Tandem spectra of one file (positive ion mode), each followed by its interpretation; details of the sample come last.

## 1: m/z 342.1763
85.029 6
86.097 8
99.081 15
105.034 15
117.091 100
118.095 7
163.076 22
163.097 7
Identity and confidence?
Ion C13H28NO9+, likely [M+NH4]+ of C13H24O9; structure open. Eluted at 1.0 min.
Annotated peaks: m/z 163.097 C7H15O4+; m/z 163.076 C10H11O2+; m/z 117.091 C6H13O2+; m/z 105.034 C7H5O+; m/z 99.081 C6H11O+; m/z 85.029 C4H5O2+

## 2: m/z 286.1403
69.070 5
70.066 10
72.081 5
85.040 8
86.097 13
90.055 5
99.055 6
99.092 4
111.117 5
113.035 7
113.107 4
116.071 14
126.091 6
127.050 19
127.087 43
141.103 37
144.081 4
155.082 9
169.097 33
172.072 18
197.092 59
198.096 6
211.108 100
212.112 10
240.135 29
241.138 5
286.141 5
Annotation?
Ion formula probably C12H20N3O5+. Eluted at 1.1 min.
Annotated peaks: m/z 286.141 C12H20N3O5+ (precursor); m/z 240.135 C11H18N3O3+ (loss of CH2O2); m/z 211.108 C10H15N2O3+ (loss of C2H5NO2); m/z 197.092 C9H13N2O3+ (loss of C3H7NO2); m/z 172.072 C6H10N3O3+; m/z 169.097 C8H13N2O2+; m/z 155.082 C7H11N2O2+; m/z 144.081 C10H10N+; m/z 141.103 C7H13N2O+; m/z 127.087 C6H11N2O+; m/z 127.050 C5H7N2O2+; m/z 126.091 C7H12NO+; m/z 116.071 C5H10NO2+; m/z 113.107 C6H13N2+; m/z 113.035 C4H5N2O2+; m/z 111.117 C8H15+; m/z 99.092 C5H11N2+; m/z 99.055 C4H7N2O+; m/z 90.055 C3H8NO2+; m/z 86.097 C5H12N+; m/z 85.040 C3H5N2O+; m/z 72.081 C4H10N+; m/z 70.066 C4H8N+; m/z 69.070 C5H9+

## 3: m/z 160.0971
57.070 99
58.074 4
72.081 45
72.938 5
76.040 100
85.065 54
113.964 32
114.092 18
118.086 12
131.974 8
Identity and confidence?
Ion C7H14NO3+, likely [M+H]+ of C7H13NO3; structure open. Eluted at 1.1 min.
Annotated peaks: m/z 118.086 C5H12NO2+ (loss of C2H2O); m/z 114.092 C6H12NO+ (loss of CH2O2); m/z 85.065 C5H9O+ (loss of C2H5NO2); m/z 76.040 C2H6NO2+ (loss of C5H8O); m/z 72.081 C4H10N+ (loss of C3H4O3); m/z 57.070 C4H9+
Candidates for C7H13NO3 [M+H]+, with the chance of each: Gly-C5:0, CCCCC(=O)NCC(=O)O (0.30); Isovalerylglycine, CC(C)CC(=O)NCC(=O)O (0.15); 2-methylbutyrylglycine, CCC(C)C(=O)NCC(=O)O (0.05); other (0.50)

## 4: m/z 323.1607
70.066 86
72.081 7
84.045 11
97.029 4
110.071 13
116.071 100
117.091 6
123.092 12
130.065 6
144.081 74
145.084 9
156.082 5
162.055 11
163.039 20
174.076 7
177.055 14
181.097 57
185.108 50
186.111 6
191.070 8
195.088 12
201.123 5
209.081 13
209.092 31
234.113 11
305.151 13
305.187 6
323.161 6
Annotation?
Ion formula probably C16H23N2O5+. Eluted at 1.1 min.
Annotated peaks: m/z 323.161 C16H23N2O5+ (precursor); m/z 305.151 C16H21N2O4+ (loss of H2O); m/z 234.113 C13H16NO3+ (loss of C3H7NO2); m/z 209.092 C10H13N2O3+; m/z 209.081 C11H13O4+; m/z 201.123 C9H17N2O3+; m/z 191.070 C11H11O3+; m/z 185.108 C12H13N2+; m/z 181.097 C9H13N2O2+; m/z 177.055 C10H9O3+; m/z 174.076 C7H12NO4+; m/z 163.039 C9H7O3+; m/z 162.055 C9H8NO2+; m/z 156.082 C11H10N+; m/z 144.081 C10H10N+; m/z 130.065 C9H8N+; m/z 123.092 C7H11N2+; m/z 117.091 C6H13O2+; m/z 116.071 C5H10NO2+; m/z 97.029 C5H5O2+; m/z 84.045 C4H6NO+; m/z 72.081 C4H10N+; m/z 70.066 C4H8N+

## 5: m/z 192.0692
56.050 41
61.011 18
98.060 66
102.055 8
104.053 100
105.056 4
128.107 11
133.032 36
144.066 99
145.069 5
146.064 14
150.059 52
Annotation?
[M+H]+ of N-acetyl-dl-methionine (C7H13NO3S); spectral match. CSCCC(NC(C)=O)C(=O)O Could also be CCCC(=O)NC(CS)C(=O)O. Eluted at 1.1 min.
Annotated peaks: m/z 150.059 C5H12NO2S+ (loss of C2H2O); m/z 146.064 C6H12NOS+ (loss of CH2O2); m/z 144.066 C6H10NO3+ (loss of CH4S); m/z 133.032 C5H9O2S+ (loss of C2H5NO); m/z 104.053 C4H10NS+ (loss of C3H4O3); m/z 102.055 C4H8NO2+ (loss of C3H6OS); m/z 98.060 C5H8NO+ (loss of C2H6O2S); m/z 61.011 C2H5S+; m/z 56.050 C3H6N+

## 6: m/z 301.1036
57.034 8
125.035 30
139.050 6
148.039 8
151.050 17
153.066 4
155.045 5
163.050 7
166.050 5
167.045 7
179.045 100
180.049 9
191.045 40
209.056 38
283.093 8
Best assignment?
Ion C12H17N2O7+, likely [M+H]+ of C12H16N2O7; structure open. Eluted at 1.1 min.
Annotated peaks: m/z 283.093 C12H15N2O6+ (loss of H2O); m/z 209.056 C9H9N2O4+ (loss of C3H8O3); m/z 191.045 C9H7N2O3+; m/z 179.045 C8H7N2O3+; m/z 167.045 C7H7N2O3+; m/z 166.050 C8H8NO3+; m/z 163.050 C8H7N2O2+; m/z 155.045 C6H7N2O3+; m/z 153.066 C7H9N2O2+; m/z 151.050 C7H7N2O2+; m/z 148.039 C8H6NO2+; m/z 139.050 C6H7N2O2+; m/z 125.035 C5H5N2O2+; m/z 57.034 C3H5O+

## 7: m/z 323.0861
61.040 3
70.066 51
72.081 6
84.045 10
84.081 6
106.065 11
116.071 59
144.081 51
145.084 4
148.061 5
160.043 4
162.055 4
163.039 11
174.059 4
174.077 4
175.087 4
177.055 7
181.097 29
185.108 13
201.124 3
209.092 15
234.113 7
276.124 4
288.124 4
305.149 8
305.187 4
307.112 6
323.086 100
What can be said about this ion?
Ion C12H16N2NaO7+, likely [M+Na]+ of C12H16N2O7; structure open. Another ion of the same compound would help confirm this. Eluted at 1.1 min.
Annotated peaks: m/z 323.086 C12H16N2NaO7+ (precursor); m/z 209.092 C10H13N2O3+; m/z 181.097 C9H13N2O2+; m/z 177.055 C10H9O3+; m/z 175.087 C10H11N2O+; m/z 174.077 C7H12NO4+; m/z 163.039 C9H7O3+; m/z 162.055 C9H8NO2+; m/z 148.061 C5H10NO4+; m/z 144.081 C10H10N+; m/z 116.071 C5H10NO2+; m/z 106.065 C7H8N+; m/z 84.081 C5H10N+; m/z 84.045 C4H6NO+; m/z 72.081 C4H10N+; m/z 70.066 C4H8N+

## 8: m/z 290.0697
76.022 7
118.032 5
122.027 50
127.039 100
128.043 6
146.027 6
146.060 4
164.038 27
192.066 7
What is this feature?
Ion C11H16NO6S+, likely [M+H]+ of C11H15NO6S; structure open. Eluted at 1.1 min.
Annotated peaks: m/z 192.066 C10H10NO3+ (loss of CH6O3S); m/z 164.038 C5H10NO3S+; m/z 146.060 C9H8NO+; m/z 146.027 C5H8NO2S+; m/z 127.039 C6H7O3+; m/z 122.027 C3H8NO2S+; m/z 118.032 C4H8NOS+; m/z 76.022 C2H6NS+
Candidates for C11H15NO6S [M+H]+, with the chance of each: CC(=O)NC(CSC1CC(=O)CC1C(=O)O)C(=O)O (in silico) (0.12); CC(=O)NC(CSCC1C(=O)CC1C(=O)O)C(=O)O (0.06); CC(=O)NC(CSC(C=CC=O)CC(=O)O)C(=O)O (in silico) (0.03); other (0.79)

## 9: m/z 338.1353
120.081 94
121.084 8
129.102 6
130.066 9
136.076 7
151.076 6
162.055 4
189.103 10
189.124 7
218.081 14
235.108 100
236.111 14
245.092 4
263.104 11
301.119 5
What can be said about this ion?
Ion C15H20N3O6+, likely [M+H]+ of C15H19N3O6; structure open. Eluted at 1.1 min.
Annotated peaks: m/z 263.104 C13H15N2O4+ (loss of C2H5NO2); m/z 245.092 C13H13N2O3+ (loss of C2H7NO3); m/z 235.108 C12H15N2O3+; m/z 218.081 C12H12NO3+; m/z 189.103 C11H13N2O+; m/z 162.055 C9H8NO2+; m/z 151.076 C9H11O2+; m/z 136.076 C8H10NO+; m/z 130.066 C9H8N+; m/z 129.102 C6H13N2O+; m/z 120.081 C8H10N+
Candidates for C15H19N3O6 [M+H]+, with the chance of each: Asp-Phe-Gly, NC(CC(=O)O)C(=O)NC(Cc1ccccc1)C(=O)NCC(=O)O (0.47); NC(CC(=O)NC(Cc1ccccc1)C(=O)NCC(=O)O)C(=O)O (in silico) (0.03); other (0.50)

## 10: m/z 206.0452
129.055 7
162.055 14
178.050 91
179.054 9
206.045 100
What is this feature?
Ion C10H8NO4+, likely [M+H]+ of C10H7NO4; structure open. Eluted at 1.2 min.
Annotated peaks: m/z 206.045 C10H8NO4+ (precursor); m/z 178.050 C9H8NO3+ (loss of CO); m/z 162.055 C9H8NO2+ (loss of CO2)
Candidates for C10H7NO4 [M+H]+, with the chance of each: xanthurenic acid, O=C(O)c1cc(O)c2cccc(O)c2n1 (0.21); 6-hydroxykynurenic acid, O=C(O)c1cc(=O)c2cc(O)ccc2[nH]1 (0.04); other (0.75)

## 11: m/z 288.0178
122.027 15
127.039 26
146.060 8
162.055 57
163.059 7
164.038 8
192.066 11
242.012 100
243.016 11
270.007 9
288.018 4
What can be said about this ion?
Ion C10H10NO7S+, likely [M+H]+ of C10H9NO7S; structure open. Eluted at 1.2 min.
Annotated peaks: m/z 288.018 C10H10NO7S+ (precursor); m/z 270.007 C10H8NO6S+ (loss of H2O); m/z 242.012 C9H8NO5S+ (loss of CH2O2); m/z 192.066 C10H10NO3+ (loss of O4S); m/z 162.055 C9H8NO2+; m/z 146.060 C9H8NO+; m/z 127.039 C6H7O3+
Candidates for C10H9NO7S [M+H]+, with the chance of each: O=C(O)CC1C(=O)Nc2ccc(OS(=O)(=O)O)cc21 (in silico) (0.11); other (0.89)

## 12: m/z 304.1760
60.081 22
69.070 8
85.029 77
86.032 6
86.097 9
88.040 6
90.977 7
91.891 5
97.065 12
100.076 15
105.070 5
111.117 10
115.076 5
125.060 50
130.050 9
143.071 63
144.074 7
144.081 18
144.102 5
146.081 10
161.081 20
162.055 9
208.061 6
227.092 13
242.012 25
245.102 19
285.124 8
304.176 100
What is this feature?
Lipid: CAR 7:1;O2 (C14H25NO6, [M+H]+). Only the carbons, unsaturation and extra oxygens of the chain are known. Eluted at 1.2 min.
Annotated peaks: m/z 304.176 C14H26NO6+ (precursor); m/z 245.102 C11H17O6+ (loss of C3H9N); m/z 227.092 C11H15O5+ (loss of C3H11NO); m/z 162.055 C9H8NO2+; m/z 161.081 C7H13O4+; m/z 146.081 C6H12NO3+; m/z 144.102 C7H14NO2+; m/z 144.081 C10H10N+; m/z 143.071 C7H11O3+; m/z 130.050 C5H8NO3+; m/z 125.060 C7H9O2+; m/z 115.076 C6H11O2+; m/z 111.117 C8H15+; m/z 105.070 C8H9+; m/z 100.076 C5H10NO+; m/z 97.065 C6H9O+; m/z 88.040 C3H6NO2+; m/z 86.097 C5H12N+; m/z 85.029 C4H5O2+; m/z 69.070 C5H9+; m/z 60.081 C3H10N+

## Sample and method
Source: Mus musculus
Mass spectrometer: Q Exactive
Method: C18 positive mode DDA Q Exactive
Material: feces
Study: Maternal Infant Mouse Antibiotics
Tags: antibiotics, milk
Repository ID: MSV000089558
